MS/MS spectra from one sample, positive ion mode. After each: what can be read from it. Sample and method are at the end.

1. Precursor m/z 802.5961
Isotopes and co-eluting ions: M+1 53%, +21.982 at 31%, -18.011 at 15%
86.0970 <4> [C5H12N+]
138.9648 <3>
184.0735 <100> [C5H15NO4P+]
198.0290 <3>
204.7962 <3>
265.8297 <3>
366.8367 <3>
410.8980 <3>
648.8839 <3>
784.5861 <4>
ID: [M+H]+ of PC 36:2;O, C44H84NO9P. RT = 6.3 min Collision energy 25.

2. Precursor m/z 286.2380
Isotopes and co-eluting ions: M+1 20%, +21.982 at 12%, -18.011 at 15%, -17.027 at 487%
80.9483 <39>
103.1352 <36>
122.9760 <37>
251.2012 <90> [C16H27O2+ (H2O + NH3 lost)]
269.2123 <100> [C16H29O3+ (NH3 lost)]
ID: Ion formula C16H32NO3+; adduct and structure open. RT = 6.3 min Collision energy 25.

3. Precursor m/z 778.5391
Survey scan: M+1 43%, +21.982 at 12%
86.0972 <6> [C5H12N+]
124.9998 <2>
184.0735 <100> [C5H15NO4P+]
778.5435 <2> [C44H77NO8P+ precursor]
ID: Likely formula C44H76NO8P ([M+H]+, ion C44H77NO8P+). Class: Glycerophospholipids. RT = 6.9 min Collision energy 25.

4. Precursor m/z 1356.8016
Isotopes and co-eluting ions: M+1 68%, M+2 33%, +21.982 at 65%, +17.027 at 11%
126.0552 <18> [C6H8NO2+]
138.0551 <12> [C7H8NO2+]
144.0657 <14> [C6H10NO3+]
168.0657 <7> [C8H10NO3+]
186.0762 <39> [C8H12NO4+]
204.0869 <100> [C8H14NO5+]
264.2686 <39>
274.0920 <20>
282.2793 <6>
292.1026 <9>
366.1395 <9>
502.4994 <5> [C34H64NO+]
520.5096 <21>
682.5621 <6>
ID: Likely formula C65H117N3O26 ([M+H]+, ion C65H118N3O26+). Class: Sphingolipids. RT = 6.6 min Collision energy 25.
Ranked candidates for C65H117N3O26 [M+H]+: GM2 d18:1/16:0, CCCCCCCCCCCCCC=CC(O)C(COC1OC(CO)C(OC2OC(CO)C(OC3OC(CO)C(O)C(O)C3NC(C)=O)C(OC3(C(=O)O)CC(O)C(NC(C)=O)C(C(O)C(O)CO)O3)C2O)C(O)C1O)NC(=O)CCCCCCCCCCCCCCC 48%; CCCCCCCCCCCCCC=CC(O)C(COC1OC(CO)C(OC2OC(CO)C(OC3OC(COC4(C(=O)O)CC(O)C(NC(C)=O)C(C(O)C(O)CO)O4)C(O)C(O)C3NC(C)=O)C(O)C2O)C(O)C1O)NC(=O)CCCCCCCCCCCCCCC 5%; other 47%

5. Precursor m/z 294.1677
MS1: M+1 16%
78.0730 <9>
118.0305 <8>
140.0912 <9>
240.9159 <8>
248.1625 <100> [C13H23NNaO2+ (CH2O2 lost)]
266.1727 <31>
ID: Ion formula C14H25NNaO4+; adduct and structure open. Another ion of the same compound would help confirm this. RT = 3.1 min Collision energy 25.

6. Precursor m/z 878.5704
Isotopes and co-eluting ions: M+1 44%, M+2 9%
86.0972 <3>
184.0734 <100> [C5H15NO4P+]
227.9439 <3>
354.1411 <3>
566.3950 <3>
579.1255 <6>
579.2200 <6>
708.0947 <3>
ID: PC 44:12, C52H80NO8P, [M+H]+; phosphatidylcholine by its class-specific fragments. RT = 6.8 min Collision energy 25.

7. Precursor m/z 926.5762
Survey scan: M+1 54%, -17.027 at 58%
94.9331 <11>
150.1698 <11>
295.0953 <10> [C11H20O7P+]
412.3354 <14>
582.3806 <11>
649.5186 <100> [C36H74O7P+]
731.7022 <11>
ID: phosphatidylinositol; PI 40:7; C49H81O13P; [M+NH4]+. RT = 6.9 min Collision energy 25.

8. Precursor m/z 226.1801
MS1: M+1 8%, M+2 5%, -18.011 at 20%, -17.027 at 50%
81.0706 <57> [C6H9+ (C7H15NO2 lost)]
83.0862 <12> [C6H11+ (C7H13NO2 lost)]
90.9771 <16>
93.0704 <19> [C7H9+ (C6H15NO2 lost)]
95.0862 <43> [C7H11+ (C6H13NO2 lost)]
107.0860 <27> [C8H11+ (C5H13NO2 lost)]
121.1016 <15> [C9H13+ (C4H11NO2 lost)]
131.0861 <17> [C10H11+ (C3H13NO2 lost)]
163.1483 <35> [C12H19+ (CH5NO2 lost)]
173.1328 <44> [C13H17+ (2 H2O + NH3 lost)]
180.1749 <39> [C12H22N+ (CH2O2 lost)]
191.1429 <16>
209.1533 <18>
226.1800 <100> [C13H24NO2+ precursor]
ID: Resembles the [M+H-H2O]+ spectrum of Brassylic acid (O=C(O)CCCCCCCCCCCC(=O)O, m/z 227.1642); the precursor differs by +HN -O. That gives C13H24NO2+. Treat the relationship as a lead only. RT = 2.8 min Collision energy 25.

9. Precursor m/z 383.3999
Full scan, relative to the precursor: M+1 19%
81.0706 <9> [C6H9+]
114.0918 <100> [C6H12NO+]
116.9279 <6>
155.9495 <6>
168.2085 <6>
262.8854 <6>
272.9210 <7>
366.3742 <8> [C24H48NO+ (NH3 lost)]
383.4001 <51> [C24H51N2O+ precursor]
ID: Ion formula C24H51N2O+; adduct and structure open. RT = 2.9 min Collision energy 25.

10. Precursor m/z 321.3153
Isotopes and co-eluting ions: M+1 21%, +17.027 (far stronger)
81.0707 <18> [C6H9+]
83.0863 <30> [C6H11+]
95.0861 <26> [C7H11+]
97.1016 <35> [C7H13+]
107.0861 <4> [C8H11+]
109.1017 <21> [C8H13+]
111.1171 <19> [C8H15+]
121.1015 <13> [C9H13+]
123.1171 <14> [C9H15+ (C13H26O lost)]
125.1328 <5> [C9H17+ (C13H24O lost)]
135.1169 <9> [C10H15+ (C12H26O lost)]
149.1329 <5> [C11H17+ (C11H24O lost)]
303.3044 <23>
321.3152 <100> [C22H41O+ precursor]
ID: Ion formula C22H41O+; adduct and structure open. Class: Fatty Acyls. Possibly formed in the source. RT = 5.5 min Collision energy 25.

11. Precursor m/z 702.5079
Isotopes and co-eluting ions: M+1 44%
86.0973 <2>
89.0604 <2>
145.8698 <2>
184.0735 <100> [C5H15NO4P+]
273.7212 <2>
453.2280 <2>
702.5047 <4> [C38H73NO8P+ precursor]
ID: Fragments are those of a phosphatidylcholine. Mass fits PC 30:2, C38H72NO8P, as [M+H]+. RT = 6.8 min Collision energy 25.

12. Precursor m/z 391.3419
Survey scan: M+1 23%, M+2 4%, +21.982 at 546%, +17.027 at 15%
75.0448 <100> [C3H7O2+]
85.1018 <53> [C6H13+]
87.0449 <19> [C4H7O2+]
89.0601 <15>
111.1172 <12> [C8H15+]
115.0756 <20> [C6H11O2+]
119.0702 <14> [C5H11O3+]
131.0704 <41> [C6H11O3+]
133.0866 <16>
149.0235 <32>
149.0809 <32> [C6H13O4+]
167.0914 <18> [C6H15O5+]
243.8722 <13>
ID: Likely formula C22H46O5 ([M+H]+, ion C22H47O5+). Class: Glycerolipids. RT = 3.3 min Collision energy 25.
Ranked candidates for C22H46O5 [M+H]+: CC(C)CCCC(C)CCCC(C)CCCOCC(O)COCC(O)CO 24%; 3-(3-hexadecoxy-2-hydroxypropoxy)propane-1,2-diol, CCCCCCCCCCCCCCCCOCC(O)COCC(O)CO 21%; 3-(2-hexadecoxy-3-hydroxypropoxy)propane-1,2-diol, CCCCCCCCCCCCCCCCOC(CO)COCC(O)CO 4%; other 51%

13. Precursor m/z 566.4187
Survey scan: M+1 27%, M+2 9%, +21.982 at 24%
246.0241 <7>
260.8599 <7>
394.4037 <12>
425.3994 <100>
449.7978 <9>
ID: lysophosphatidylethanolamine; LPE 24:0; C29H60NO7P; [M+H]+. RT = 6.9 min Collision energy 25.

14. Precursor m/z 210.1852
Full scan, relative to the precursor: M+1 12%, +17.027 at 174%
81.0706 <10> [C6H9+ (C7H15NO lost)]
83.0863 <3> [C6H11+ (C7H13NO lost)]
93.0708 <2> [C7H9+ (C6H15NO lost)]
95.0862 <7> [C7H11+ (C6H13NO lost)]
106.0867 <6>
107.0860 <3> [C8H11+ (C5H13NO lost)]
108.0895 <2>
109.1016 <4> [C8H13+ (C5H11NO lost)]
111.0809 <2> [C7H11O+ (C6H13N lost)]
119.0856 <2>
163.1474 <2>
174.1351 <2>
192.1029 <2>
210.1854 <100> [C13H24NO+ precursor]
ID: Ion formula C13H24NO+; adduct and structure open. RT = 2.9 min Collision energy 25.

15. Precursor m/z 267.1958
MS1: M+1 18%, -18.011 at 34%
78.0443 <54>
81.0702 <77> [C6H9+ (C10H18O3 lost)]
95.0859 <61> [C7H11+ (C9H16O3 lost)]
109.1023 <77> [C8H13+ (C8H14O3 lost)]
249.1855 <75> [C16H25O2+ (H2O lost)]
267.1963 <100> [C16H27O3+ precursor]
ID: Ion formula C16H27O3+; adduct and structure open. RT = 5.2 min Collision energy 25.
Ranked candidates for C16H26O3 [M+H]+: COC(=O)C1=CCC(C(C)(O)CCC=C(C)C)CC1 22%; CC(CO)C1CCC(C)C2CCC3(C)C=CC12OO3 7%; CC12OC3(CCCCC3)C(C)(OC13CCCCC3)O2 5%; other 66%

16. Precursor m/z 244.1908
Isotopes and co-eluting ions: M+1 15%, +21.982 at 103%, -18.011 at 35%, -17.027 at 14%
81.0706 <34> [C6H9+ (C7H17NO3 lost)]
83.0862 <46> [C6H11+ (C7H15NO3 lost)]
93.0705 <12> [C7H9+ (C6H17NO3 lost)]
95.0862 <16> [C7H11+ (C6H15NO3 lost)]
97.1016 <47> [C7H13+ (C6H13NO3 lost)]
107.0859 <19> [C8H11+ (C5H15NO3 lost)]
111.0809 <14> [C7H11O+ (C6H15NO2 lost)]
111.1171 <9> [C8H15+ (C5H11NO3 lost)]
121.1014 <21> [C9H13+ (C4H13NO3 lost)]
125.0965 <8> [C8H13O+ (C5H13NO2 lost)]
163.1483 <100> [C12H19+ (CH7NO3 lost)]
181.1588 <77> [C12H21O+ (CH5NO2 lost)]
198.1858 <9> [C12H24NO+ (CH2O2 lost)]
244.1919 <9> [C13H26NO3+ precursor]
ID: Ion formula C13H26NO3+; adduct and structure open. RT = 3.2 min Collision energy 25.

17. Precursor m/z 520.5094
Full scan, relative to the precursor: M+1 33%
252.2697 <11> [C17H34N+]
264.2689 <100> [C18H34N+]
264.2975 <4>
282.2800 <14> [C18H36NO+]
319.2382 <2>
502.5006 <3>
520.5085 <6> [C34H66NO2+ precursor]
ID: Ion formula C34H66NO2+; adduct and structure open. Class: Sphingolipids. RT = 6.6 min Collision energy 25.

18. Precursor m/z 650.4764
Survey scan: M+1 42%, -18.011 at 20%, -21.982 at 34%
151.9442 <3>
184.0736 <100> [C5H15NO4P+]
191.1556 <3>
321.3191 <3>
358.7661 <3>
385.0002 <3>
ID: Level 3: PC 26:0 | C34H68NO8P | [M+H]+. RT = 5.7 min Collision energy 25.

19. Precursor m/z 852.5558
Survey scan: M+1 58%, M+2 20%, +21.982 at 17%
86.0971 <3>
88.8650 <2>
124.9998 <2>
184.0734 <100> [C5H15NO4P+]
ID: Level 3: PC 42:11 | C50H78NO8P | [M+H]+. RT = 6.3 min Collision energy 25.

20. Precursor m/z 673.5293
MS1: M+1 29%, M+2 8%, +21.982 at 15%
86.0974 <4>
94.9787 <3>
104.1086 <3>
184.0735 <100> [C5H15NO4P+]
284.2950 <4>
461.7106 <3>
ID: [M+H]+ of SM 32:2;O2, C37H73N2O6P (rule-based lipid annotation). RT = 5.7 min Collision energy 25.

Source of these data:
Sample origin: Homo sapiens
MS platform: Thermo Q Exactive Orbitrap
Run details: medium: DMEM with 10% fetal bovine serum; strain: RCC4; genotype: STBD1 knockdown (shSTBD1); extract: methanol-chloroform lipid extraction; method: positive ion mode; material: renal cancer cells
Data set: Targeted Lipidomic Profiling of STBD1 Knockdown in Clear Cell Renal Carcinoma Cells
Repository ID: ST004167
